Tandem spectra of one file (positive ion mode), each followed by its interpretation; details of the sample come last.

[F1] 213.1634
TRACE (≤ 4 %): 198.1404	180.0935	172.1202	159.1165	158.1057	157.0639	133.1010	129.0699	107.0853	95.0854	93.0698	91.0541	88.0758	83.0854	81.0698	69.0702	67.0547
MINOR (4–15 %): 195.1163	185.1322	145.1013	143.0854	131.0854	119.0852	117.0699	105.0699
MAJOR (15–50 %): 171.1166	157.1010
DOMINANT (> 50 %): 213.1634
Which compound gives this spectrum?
Composition C16H21+; not identified further. Retention 4.5 min.
Peak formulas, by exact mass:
- 213.1634 C16H21+ precursor
- 185.1322 C14H17+ (C2H4 lost)
- 171.1166 C13H15+ (C3H6 lost)
- 157.1010 C12H13+ (C4H8 lost)
- 145.1013 C11H13+ (C5H8 lost)
- 143.0854 C11H11+ (C5H10 lost)
- 133.1010 C10H13+ (C6H8 lost)
- 131.0854 C10H11+ (C6H10 lost)
- 129.0699 C10H9+ (C6H12 lost)
- 119.0852 C9H11+ (C7H10 lost)
- 117.0699 C9H9+ (C7H12 lost)
- 105.0699 C8H9+
- 95.0854 C7H11+
- 93.0698 C7H9+
- 91.0541 C7H7+
- 83.0854 C6H11+
- 81.0698 C6H9+
- 67.0547 C5H7+
Structure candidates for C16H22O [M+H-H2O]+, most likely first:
- 1,4a-dimethyl-2,3,4,9,10,10a-hexahydrophenanthren-1-ol, CC1(O)CCCC2(C)c3ccccc3CCC12 13%
- 1,1,4a-trimethyl-3,4,9,9a-tetrahydro-2H-fluoren-9-ol, CC1(C)CCCC2(C)c3ccccc3C(O)C12 7%
- 2,4a-dimethyl-1,3,4,9,10,10a-hexahydrophenanthren-2-ol, CC1(O)CCC2(C)c3ccccc3CCC2C1 5%
- something else 75%

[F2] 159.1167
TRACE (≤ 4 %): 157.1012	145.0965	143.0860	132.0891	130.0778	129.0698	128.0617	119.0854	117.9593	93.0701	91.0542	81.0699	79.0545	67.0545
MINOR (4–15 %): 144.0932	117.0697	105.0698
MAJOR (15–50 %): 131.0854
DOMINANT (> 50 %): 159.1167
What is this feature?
Composition C12H15+; not identified further. Retention 4.5 min.
Peak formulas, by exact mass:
- 159.1167 C12H15+ precursor
- 144.0932 C11H12+•
- 143.0860 C11H11+ (CH4 lost)
- 131.0854 C10H11+ (C2H4 lost)
- 130.0778 C10H10+•
- 129.0698 C10H9+ (C2H6 lost)
- 119.0854 C9H11+ (C3H4 lost)
- 117.0697 C9H9+ (C3H6 lost)
- 105.0698 C8H9+ (C4H6 lost)
- 93.0701 C7H9+ (C5H6 lost)
- 91.0542 C7H7+ (C5H8 lost)
- 81.0699 C6H9+ (C6H6 lost)
- 79.0545 C6H7+ (C6H8 lost)
- 67.0545 C5H7+ (C7H8 lost)

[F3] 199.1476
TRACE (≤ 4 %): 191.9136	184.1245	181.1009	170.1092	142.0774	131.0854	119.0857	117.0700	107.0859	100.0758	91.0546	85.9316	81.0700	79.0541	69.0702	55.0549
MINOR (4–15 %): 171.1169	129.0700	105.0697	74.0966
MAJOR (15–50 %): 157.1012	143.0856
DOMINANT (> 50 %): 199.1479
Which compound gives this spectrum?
Composition C15H19+; not identified further. Retention 4.5 min.
Peak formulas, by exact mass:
- 199.1479 C15H19+ precursor
- 184.1245 C14H16+•
- 171.1169 C13H15+ (C2H4 lost)
- 157.1012 C12H13+ (C3H6 lost)
- 143.0856 C11H11+ (C4H8 lost)
- 131.0854 C10H11+ (C5H8 lost)
- 129.0700 C10H9+ (C5H10 lost)
- 119.0857 C9H11+ (C6H8 lost)
- 117.0700 C9H9+ (C6H10 lost)
- 105.0697 C8H9+ (C7H10 lost)
- 91.0546 C7H7+
- 81.0700 C6H9+
- 69.0702 C5H9+

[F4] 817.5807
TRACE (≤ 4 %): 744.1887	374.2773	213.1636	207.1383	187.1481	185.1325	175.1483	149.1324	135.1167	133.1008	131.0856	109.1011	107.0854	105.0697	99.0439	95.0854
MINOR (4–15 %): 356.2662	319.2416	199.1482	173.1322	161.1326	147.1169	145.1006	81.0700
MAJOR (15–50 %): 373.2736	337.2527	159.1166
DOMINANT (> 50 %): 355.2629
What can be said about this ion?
Composition C48H81O10+; not identified further. Likely class: Steroids and steroid derivatives. Retention 4.5 min.
Peak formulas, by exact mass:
- 373.2736 C24H37O3+
- 355.2629 C24H35O2+
- 337.2527 C24H33O+
- 319.2416 C24H31+
- 199.1482 C15H19+
- 173.1322 C13H17+
- 161.1326 C12H17+
- 159.1166 C12H15+
- 147.1169 C11H15+
- 145.1006 C11H13+
- 81.0700 C6H9+
Structure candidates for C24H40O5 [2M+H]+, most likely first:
- Muricholic acid, CC(CCC(=O)O)C1CCC2C3C(O)C(O)C4CC(O)CCC4(C)C3CCC12C 30%
- something else 70%

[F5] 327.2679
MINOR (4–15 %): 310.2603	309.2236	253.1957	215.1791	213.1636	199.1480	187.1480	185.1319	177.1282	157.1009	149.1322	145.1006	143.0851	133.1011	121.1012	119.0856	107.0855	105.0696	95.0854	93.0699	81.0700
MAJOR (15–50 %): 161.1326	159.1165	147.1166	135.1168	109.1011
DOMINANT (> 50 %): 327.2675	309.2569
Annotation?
Composition C23H35O+; not identified further. Retention 4.5 min.
Peak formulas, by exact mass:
- 327.2675 C23H35O+ precursor
- 309.2569 C23H33+ (H2O lost)
- 253.1957 C19H25+ (C4H10O lost)
- 215.1791 C16H23+
- 213.1636 C16H21+
- 199.1480 C15H19+
- 187.1480 C14H19+
- 185.1319 C14H17+
- 177.1282 C12H17O+
- 161.1326 C12H17+
- 159.1165 C12H15+
- 157.1009 C12H13+
- 149.1322 C11H17+
- 147.1166 C11H15+
- 145.1006 C11H13+
- 143.0851 C11H11+
- 135.1168 C10H15+
- 133.1011 C10H13+
- 121.1012 C9H13+
- 119.0856 C9H11+
- 109.1011 C8H13+
- 107.0855 C8H11+
- 105.0696 C8H9+
- 95.0854 C7H11+
- 93.0699 C7H9+
- 81.0700 C6H9+
Structure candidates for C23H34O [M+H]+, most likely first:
- C=C1C=CCC23CCC4C(CCC5CC(O)CCC54C)C2CCC13 7%
- C#CC(C)C1CCC2C3CC=C4CC(O)CCC4(C)C3CCC12C 6%
- CC1CC(O)CC2CCC3=C4CCC5CCCCC5C4=CCC3C12 3%
- something else 84%

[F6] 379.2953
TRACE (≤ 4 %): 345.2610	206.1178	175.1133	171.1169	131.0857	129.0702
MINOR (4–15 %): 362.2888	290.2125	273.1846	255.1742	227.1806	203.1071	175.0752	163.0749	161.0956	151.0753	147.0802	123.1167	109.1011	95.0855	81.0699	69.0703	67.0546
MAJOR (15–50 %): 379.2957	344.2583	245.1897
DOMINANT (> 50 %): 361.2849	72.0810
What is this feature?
Likely formula C22H38N2O3 ([M+H]+, ion C22H39N2O3+). Retention 4.6 min.
Peak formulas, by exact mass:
- 379.2957 C22H39N2O3+ precursor
- 361.2849 C22H37N2O2+ (H2O lost)
- 344.2583 C22H34NO2+ (H2O + NH3 lost)
- 290.2125 C18H28NO2+ (C4H11NO lost)
- 245.1897 C17H25O+
- 203.1071 C13H15O2+
- 175.0752 C11H11O2+
- 163.0749 C10H11O2+
- 161.0956 C11H13O+
- 151.0753 C9H11O2+
- 147.0802 C10H11O+
- 123.1167 C9H15+
- 109.1011 C8H13+
- 95.0855 C7H11+
- 81.0699 C6H9+
- 72.0810 C4H10N+
- 69.0703 C5H9+
- 67.0546 C5H7+

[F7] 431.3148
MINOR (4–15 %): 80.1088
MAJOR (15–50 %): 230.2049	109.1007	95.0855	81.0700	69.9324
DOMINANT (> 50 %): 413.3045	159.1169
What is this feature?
Composition C27H43O4+; not identified further. Retention 4.6 min.
Peak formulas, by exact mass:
- 413.3045 C27H41O3+ (H2O lost)
- 159.1169 C12H15+
- 109.1007 C8H13+
- 95.0855 C7H11+
- 81.0700 C6H9+

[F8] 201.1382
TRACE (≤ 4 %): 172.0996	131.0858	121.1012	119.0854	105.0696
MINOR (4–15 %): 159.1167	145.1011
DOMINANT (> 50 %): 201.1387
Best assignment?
Likely formula C13H16N2 ([M+H]+, ion C13H17N2+). Retention 4.7 min.
Peak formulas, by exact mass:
- 201.1387 C13H17N2+ precursor
- 172.0996 C11H12N2+•
- 159.1167 C12H15+ (CH2N2 lost)
- 145.1011 C11H13+ (C2H4N2 lost)
- 131.0858 C10H11+ (C3H6N2 lost)
- 121.1012 C9H13+ (C4H4N2 lost)
- 119.0854 C9H11+ (C4H6N2 lost)
- 105.0696 C8H9+ (C5H8N2 lost)

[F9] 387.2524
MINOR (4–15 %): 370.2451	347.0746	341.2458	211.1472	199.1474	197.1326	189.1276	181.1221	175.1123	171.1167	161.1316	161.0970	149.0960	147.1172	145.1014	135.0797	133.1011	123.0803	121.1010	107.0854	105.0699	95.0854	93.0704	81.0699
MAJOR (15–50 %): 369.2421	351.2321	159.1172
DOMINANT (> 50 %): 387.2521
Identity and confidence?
Likely formula C24H34O4 ([M+H]+, ion C24H35O4+). Likely class: Steroids and steroid derivatives. Retention 4.8 min.
Peak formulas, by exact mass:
- 387.2521 C24H35O4+ precursor
- 369.2421 C24H33O3+ (H2O lost)
- 351.2321 C24H31O2+ (2 H2O lost)
- 211.1472 C16H19+
- 199.1474 C15H19+
- 197.1326 C15H17+
- 189.1276 C13H17O+
- 181.1221 C11H17O2+
- 175.1123 C12H15O+
- 171.1167 C13H15+
- 161.1316 C12H17+
- 161.0970 C11H13O+
- 159.1172 C12H15+
- 149.0960 C10H13O+
- 147.1172 C11H15+
- 145.1014 C11H13+
- 135.0797 C9H11O+
- 133.1011 C10H13+
- 123.0803 C8H11O+
- 121.1010 C9H13+
- 107.0854 C8H11+
- 105.0699 C8H9+
- 95.0854 C7H11+
- 93.0704 C7H9+
- 81.0699 C6H9+
Structure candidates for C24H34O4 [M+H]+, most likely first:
- CC(CCC(=O)O)C1CCC2C3C(=O)C=C4C=C(O)CCC4(C)C3CCC12C 12%
- 1,7-Dioxo-5beta-chol-2-en-24-oic acid, CC(CCC(=O)O)C1CCC2C3C(=O)CC4CC=CC(=O)C4(C)C3CCC12C 7%
- 3,12-Dioxo-5beta-chol-14-en-24-oic Acid, CC(CCC(=O)O)C1CC=C2C3CCC4CC(=O)CCC4(C)C3CC(=O)C21C 4%
- something else 77%

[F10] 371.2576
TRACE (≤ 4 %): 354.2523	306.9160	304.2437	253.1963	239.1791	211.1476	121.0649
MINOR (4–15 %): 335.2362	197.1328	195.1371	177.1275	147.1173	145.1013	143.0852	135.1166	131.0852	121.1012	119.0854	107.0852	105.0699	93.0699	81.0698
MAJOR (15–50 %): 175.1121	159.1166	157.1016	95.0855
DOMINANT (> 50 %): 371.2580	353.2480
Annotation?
Composition C24H35O3+; not identified further. Retention 4.9 min.
Peak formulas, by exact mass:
- 371.2580 C24H35O3+ precursor
- 353.2480 C24H33O2+ (H2O lost)
- 335.2362 C24H31O+ (2 H2O lost)
- 239.1791 C18H23+
- 211.1476 C16H19+
- 197.1328 C15H17+
- 195.1371 C12H19O2+
- 177.1275 C12H17O+
- 175.1121 C12H15O+
- 159.1166 C12H15+
- 157.1016 C12H13+
- 147.1173 C11H15+
- 145.1013 C11H13+
- 143.0852 C11H11+
- 135.1166 C10H15+
- 131.0852 C10H11+
- 121.1012 C9H13+
- 121.0649 C8H9O+
- 119.0854 C9H11+
- 107.0852 C8H11+
- 105.0699 C8H9+
- 95.0855 C7H11+
- 93.0699 C7H9+
- 81.0698 C6H9+
Structure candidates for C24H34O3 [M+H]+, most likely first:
- CC(CCC(=O)O)C1CCC2C3C(=O)C=C4C=CCCC4(C)C3CCC12C (in silico) 5%
- 3-Oxo-5beta-chola-7,9(11)-dien-24-oic Acid, CC(CCC(=O)O)C1CCC2C3=CCC4CC(=O)CCC4(C)C3=CCC21C 5%
- something else 90%

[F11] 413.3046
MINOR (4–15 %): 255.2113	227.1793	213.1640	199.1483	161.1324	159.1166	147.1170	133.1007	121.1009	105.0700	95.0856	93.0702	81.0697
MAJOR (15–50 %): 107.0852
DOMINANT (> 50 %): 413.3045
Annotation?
Composition C27H41O3+; not identified further. Likely class: Steroids and steroid derivatives. Retention 5.0 min.
Peak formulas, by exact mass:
- 413.3045 C27H41O3+ precursor
- 255.2113 C19H27+
- 227.1793 C17H23+
- 213.1640 C16H21+
- 199.1483 C15H19+
- 161.1324 C12H17+
- 159.1166 C12H15+
- 147.1170 C11H15+
- 133.1007 C10H13+
- 121.1009 C9H13+
- 107.0852 C8H11+
- 105.0700 C8H9+
- 95.0856 C7H11+
- 93.0702 C7H9+
- 81.0697 C6H9+

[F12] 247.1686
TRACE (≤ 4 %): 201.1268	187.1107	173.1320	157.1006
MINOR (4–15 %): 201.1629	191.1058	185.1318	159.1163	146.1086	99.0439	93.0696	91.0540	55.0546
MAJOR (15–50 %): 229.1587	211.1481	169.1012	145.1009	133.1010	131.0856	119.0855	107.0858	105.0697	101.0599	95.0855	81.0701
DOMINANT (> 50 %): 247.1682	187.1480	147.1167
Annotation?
Composition C16H23O2+; not identified further. Retention 5.1 min.
Peak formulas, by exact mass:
- 247.1682 C16H23O2+ precursor
- 229.1587 C16H21O+ (H2O lost)
- 211.1481 C16H19+ (2 H2O lost)
- 201.1629 C15H21+ (CH2O2 lost)
- 201.1268 C14H17O+ (C2H6O lost)
- 191.1058 C12H15O2+ (C4H8 lost)
- 187.1480 C14H19+ (C2H4O2 lost)
- 187.1107 C13H15O+ (C3H8O lost)
- 185.1318 C14H17+ (C2H6O2 lost)
- 173.1320 C13H17+ (C3H6O2 lost)
- 169.1012 C13H13+ (C3H10O2 lost)
- 159.1163 C12H15+ (C4H8O2 lost)
- 157.1006 C12H13+ (C4H10O2 lost)
- 147.1167 C11H15+
- 145.1009 C11H13+
- 133.1010 C10H13+
- 131.0856 C10H11+
- 119.0855 C9H11+
- 107.0858 C8H11+
- 105.0697 C8H9+
- 101.0599 C5H9O2+
- 99.0439 C5H7O2+
- 95.0855 C7H11+
- 93.0696 C7H9+
- 91.0540 C7H7+
- 81.0701 C6H9+
- 55.0546 C4H7+

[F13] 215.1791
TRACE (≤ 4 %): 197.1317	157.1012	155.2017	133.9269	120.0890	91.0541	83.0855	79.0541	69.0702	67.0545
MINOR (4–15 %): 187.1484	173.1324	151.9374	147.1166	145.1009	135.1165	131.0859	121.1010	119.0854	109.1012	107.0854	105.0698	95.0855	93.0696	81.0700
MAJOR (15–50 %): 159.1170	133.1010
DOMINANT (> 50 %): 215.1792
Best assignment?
Composition C16H23+; not identified further. Retention 5.1 min.
Peak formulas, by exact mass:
- 215.1792 C16H23+ precursor
- 187.1484 C14H19+ (C2H4 lost)
- 173.1324 C13H17+ (C3H6 lost)
- 159.1170 C12H15+ (C4H8 lost)
- 157.1012 C12H13+ (C4H10 lost)
- 147.1166 C11H15+ (C5H8 lost)
- 145.1009 C11H13+ (C5H10 lost)
- 135.1165 C10H15+ (C6H8 lost)
- 133.1010 C10H13+ (C6H10 lost)
- 131.0859 C10H11+ (C6H12 lost)
- 121.1010 C9H13+ (C7H10 lost)
- 119.0854 C9H11+ (C7H12 lost)
- 109.1012 C8H13+
- 107.0854 C8H11+
- 105.0698 C8H9+
- 95.0855 C7H11+
- 93.0696 C7H9+
- 91.0541 C7H7+
- 83.0855 C6H11+
- 81.0700 C6H9+
- 79.0541 C6H7+
- 69.0702 C5H9+
- 67.0545 C5H7+

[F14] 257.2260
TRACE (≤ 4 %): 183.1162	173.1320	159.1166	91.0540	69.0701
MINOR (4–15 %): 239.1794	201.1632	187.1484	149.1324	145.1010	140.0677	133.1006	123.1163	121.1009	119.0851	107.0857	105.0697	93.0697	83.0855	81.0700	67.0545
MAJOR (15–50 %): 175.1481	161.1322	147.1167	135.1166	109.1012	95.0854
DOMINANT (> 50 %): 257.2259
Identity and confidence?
Composition C19H29+; not identified further. Retention 5.1 min.
Peak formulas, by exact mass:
- 257.2259 C19H29+ precursor
- 201.1632 C15H21+ (C4H8 lost)
- 187.1484 C14H19+ (C5H10 lost)
- 175.1481 C13H19+ (C6H10 lost)
- 173.1320 C13H17+ (C6H12 lost)
- 161.1322 C12H17+ (C7H12 lost)
- 159.1166 C12H15+ (C7H14 lost)
- 149.1324 C11H17+
- 147.1167 C11H15+
- 145.1010 C11H13+
- 135.1166 C10H15+
- 133.1006 C10H13+
- 123.1163 C9H15+
- 121.1009 C9H13+
- 119.0851 C9H11+
- 109.1012 C8H13+
- 107.0857 C8H11+
- 105.0697 C8H9+
- 95.0854 C7H11+
- 93.0697 C7H9+
- 91.0540 C7H7+
- 83.0855 C6H11+
- 81.0700 C6H9+
- 69.0701 C5H9+
- 67.0545 C5H7+
Structure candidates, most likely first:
- Androstane-3,17-diol, CC12CCC3C(CCC4CC(O)CCC43C)C1CCC2O as [M+H-2H2O]+ 14%
- CC12CCCC1C1CC=C3CC(O)CCC3(C)C1CC2 as [M+H-H2O]+ 9%
- CC12CCCC=C1CCC1C2CCC2(C)C(O)CCC12 as [M+H-H2O]+ 9%
- something else 68%

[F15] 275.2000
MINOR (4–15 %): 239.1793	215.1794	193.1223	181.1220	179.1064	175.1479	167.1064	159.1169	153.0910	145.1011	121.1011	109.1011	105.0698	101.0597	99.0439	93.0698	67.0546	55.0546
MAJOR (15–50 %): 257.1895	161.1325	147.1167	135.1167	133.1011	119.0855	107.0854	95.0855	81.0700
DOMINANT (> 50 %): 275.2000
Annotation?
Composition C18H27O2+; not identified further. Retention 5.1 min.
Peak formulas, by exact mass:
- 275.2000 C18H27O2+ precursor
- 257.1895 C18H25O+ (H2O lost)
- 239.1793 C18H23+ (2 H2O lost)
- 215.1794 C16H23+ (C2H4O2 lost)
- 193.1223 C12H17O2+ (C6H10 lost)
- 181.1220 C11H17O2+ (C7H10 lost)
- 179.1064 C11H15O2+ (C7H12 lost)
- 175.1479 C13H19+
- 167.1064 C10H15O2+
- 161.1325 C12H17+
- 159.1169 C12H15+
- 153.0910 C9H13O2+
- 147.1167 C11H15+
- 145.1011 C11H13+
- 135.1167 C10H15+
- 133.1011 C10H13+
- 121.1011 C9H13+
- 119.0855 C9H11+
- 109.1011 C8H13+
- 107.0854 C8H11+
- 105.0698 C8H9+
- 101.0597 C5H9O2+
- 99.0439 C5H7O2+
- 95.0855 C7H11+
- 93.0698 C7H9+
- 81.0700 C6H9+
- 67.0546 C5H7+
- 55.0546 C4H7+

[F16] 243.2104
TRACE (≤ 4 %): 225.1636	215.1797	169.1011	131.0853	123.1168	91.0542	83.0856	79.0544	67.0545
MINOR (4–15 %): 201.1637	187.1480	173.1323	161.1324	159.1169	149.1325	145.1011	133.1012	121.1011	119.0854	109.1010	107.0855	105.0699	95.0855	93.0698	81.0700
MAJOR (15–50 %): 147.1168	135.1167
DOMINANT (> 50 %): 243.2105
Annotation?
Composition C18H27+; not identified further. Retention 5.1 min.
Peak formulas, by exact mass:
- 243.2105 C18H27+ precursor
- 215.1797 C16H23+ (C2H4 lost)
- 201.1637 C15H21+ (C3H6 lost)
- 187.1480 C14H19+ (C4H8 lost)
- 173.1323 C13H17+ (C5H10 lost)
- 161.1324 C12H17+ (C6H10 lost)
- 159.1169 C12H15+ (C6H12 lost)
- 149.1325 C11H17+ (C7H10 lost)
- 147.1168 C11H15+ (C7H12 lost)
- 145.1011 C11H13+ (C7H14 lost)
- 135.1167 C10H15+
- 133.1012 C10H13+
- 131.0853 C10H11+
- 123.1168 C9H15+
- 121.1011 C9H13+
- 119.0854 C9H11+
- 109.1010 C8H13+
- 107.0855 C8H11+
- 105.0699 C8H9+
- 95.0855 C7H11+
- 93.0698 C7H9+
- 91.0542 C7H7+
- 83.0856 C6H11+
- 81.0700 C6H9+
- 79.0544 C6H7+
- 67.0545 C5H7+

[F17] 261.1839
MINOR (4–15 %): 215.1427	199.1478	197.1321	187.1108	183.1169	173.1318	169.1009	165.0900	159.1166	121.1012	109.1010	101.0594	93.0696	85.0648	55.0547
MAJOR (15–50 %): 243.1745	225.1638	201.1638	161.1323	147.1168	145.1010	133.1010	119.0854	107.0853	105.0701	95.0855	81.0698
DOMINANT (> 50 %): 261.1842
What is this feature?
Composition C17H25O2+; not identified further. Retention 5.1 min.
Peak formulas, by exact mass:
- 261.1842 C17H25O2+ precursor
- 243.1745 C17H23O+ (H2O lost)
- 225.1638 C17H21+ (2 H2O lost)
- 215.1427 C15H19O+ (C2H6O lost)
- 201.1638 C15H21+ (C2H4O2 lost)
- 199.1478 C15H19+ (C2H6O2 lost)
- 197.1321 C15H17+ (C2H8O2 lost)
- 187.1108 C13H15O+ (C4H10O lost)
- 183.1169 C14H15+ (C3H10O2 lost)
- 173.1318 C13H17+ (C4H8O2 lost)
- 165.0900 C10H13O2+ (C7H12 lost)
- 161.1323 C12H17+
- 159.1166 C12H15+
- 147.1168 C11H15+
- 145.1010 C11H13+
- 133.1010 C10H13+
- 121.1012 C9H13+
- 119.0854 C9H11+
- 109.1010 C8H13+
- 107.0853 C8H11+
- 105.0701 C8H9+
- 101.0594 C5H9O2+
- 95.0855 C7H11+
- 93.0696 C7H9+
- 85.0648 C5H9O+
- 81.0698 C6H9+
- 55.0547 C4H7+

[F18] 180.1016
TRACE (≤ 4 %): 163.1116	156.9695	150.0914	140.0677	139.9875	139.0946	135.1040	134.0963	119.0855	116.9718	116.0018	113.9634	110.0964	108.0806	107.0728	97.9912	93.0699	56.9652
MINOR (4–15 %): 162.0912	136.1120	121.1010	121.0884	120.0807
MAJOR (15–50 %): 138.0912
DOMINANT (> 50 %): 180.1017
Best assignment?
Composition C10H14NO2+; not identified further. Retention 5.1 min.
Peak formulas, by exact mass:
- 180.1017 C10H14NO2+ precursor
- 162.0912 C10H12NO+ (H2O lost)
- 138.0912 C8H12NO+ (C2H2O lost)
- 136.1120 C9H14N+ (CO2 lost)
- 134.0963 C9H12N+ (CH2O2 lost)
- 121.1010 C9H13+ (CHNO2 lost)
- 121.0884 C8H11N+•
- 120.0807 C8H10N+ (C2H4O2 lost)
- 119.0855 C9H11+ (CH3NO2 lost)
- 110.0964 C7H12N+ (C3H2O2 lost)
- 93.0699 C7H9+ (C3H5NO2 lost)

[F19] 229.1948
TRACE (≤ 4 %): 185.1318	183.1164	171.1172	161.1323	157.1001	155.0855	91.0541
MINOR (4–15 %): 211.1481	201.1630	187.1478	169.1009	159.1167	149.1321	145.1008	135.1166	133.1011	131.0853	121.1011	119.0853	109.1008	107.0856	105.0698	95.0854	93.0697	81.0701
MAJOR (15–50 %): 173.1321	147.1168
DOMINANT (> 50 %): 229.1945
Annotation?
Composition C17H25+; not identified further. Retention 5.1 min.
Peak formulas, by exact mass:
- 229.1945 C17H25+ precursor
- 201.1630 C15H21+ (C2H4 lost)
- 187.1478 C14H19+ (C3H6 lost)
- 185.1318 C14H17+ (C3H8 lost)
- 173.1321 C13H17+ (C4H8 lost)
- 171.1172 C13H15+ (C4H10 lost)
- 161.1323 C12H17+ (C5H8 lost)
- 159.1167 C12H15+ (C5H10 lost)
- 157.1001 C12H13+ (C5H12 lost)
- 149.1321 C11H17+ (C6H8 lost)
- 147.1168 C11H15+ (C6H10 lost)
- 145.1008 C11H13+ (C6H12 lost)
- 135.1166 C10H15+ (C7H10 lost)
- 133.1011 C10H13+ (C7H12 lost)
- 131.0853 C10H11+ (C7H14 lost)
- 121.1011 C9H13+
- 119.0853 C9H11+
- 109.1008 C8H13+
- 107.0856 C8H11+
- 105.0698 C8H9+
- 95.0854 C7H11+
- 93.0697 C7H9+
- 91.0541 C7H7+
- 81.0701 C6H9+

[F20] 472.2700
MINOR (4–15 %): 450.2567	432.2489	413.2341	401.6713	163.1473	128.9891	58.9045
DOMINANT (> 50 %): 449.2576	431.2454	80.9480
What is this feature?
No annotation. Retention 5.2 min.

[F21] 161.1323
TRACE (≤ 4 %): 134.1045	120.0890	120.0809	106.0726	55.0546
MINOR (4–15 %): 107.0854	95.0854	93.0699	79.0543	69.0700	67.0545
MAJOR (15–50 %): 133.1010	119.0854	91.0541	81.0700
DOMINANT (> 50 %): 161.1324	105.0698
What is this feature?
Composition C12H17+; not identified further. Retention 5.2 min.
Peak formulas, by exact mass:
- 161.1324 C12H17+ precursor
- 133.1010 C10H13+ (C2H4 lost)
- 119.0854 C9H11+ (C3H6 lost)
- 107.0854 C8H11+ (C4H6 lost)
- 105.0698 C8H9+ (C4H8 lost)
- 95.0854 C7H11+ (C5H6 lost)
- 93.0699 C7H9+ (C5H8 lost)
- 91.0541 C7H7+ (C5H10 lost)
- 81.0700 C6H9+ (C6H8 lost)
- 79.0543 C6H7+ (C6H10 lost)
- 69.0700 C5H9+ (C7H8 lost)
- 67.0545 C5H7+ (C7H10 lost)
- 55.0546 C4H7+

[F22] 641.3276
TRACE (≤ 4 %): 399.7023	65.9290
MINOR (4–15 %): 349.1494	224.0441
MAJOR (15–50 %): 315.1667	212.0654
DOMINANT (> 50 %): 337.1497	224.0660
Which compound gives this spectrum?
No annotation. Retention 5.2 min.

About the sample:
Sample origin: Rattus
Acquired on: Q Exactive
Preparation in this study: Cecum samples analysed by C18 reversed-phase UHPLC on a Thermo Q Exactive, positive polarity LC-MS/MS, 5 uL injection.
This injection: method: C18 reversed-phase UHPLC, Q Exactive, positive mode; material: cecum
Study: SEED - Rat Cecum
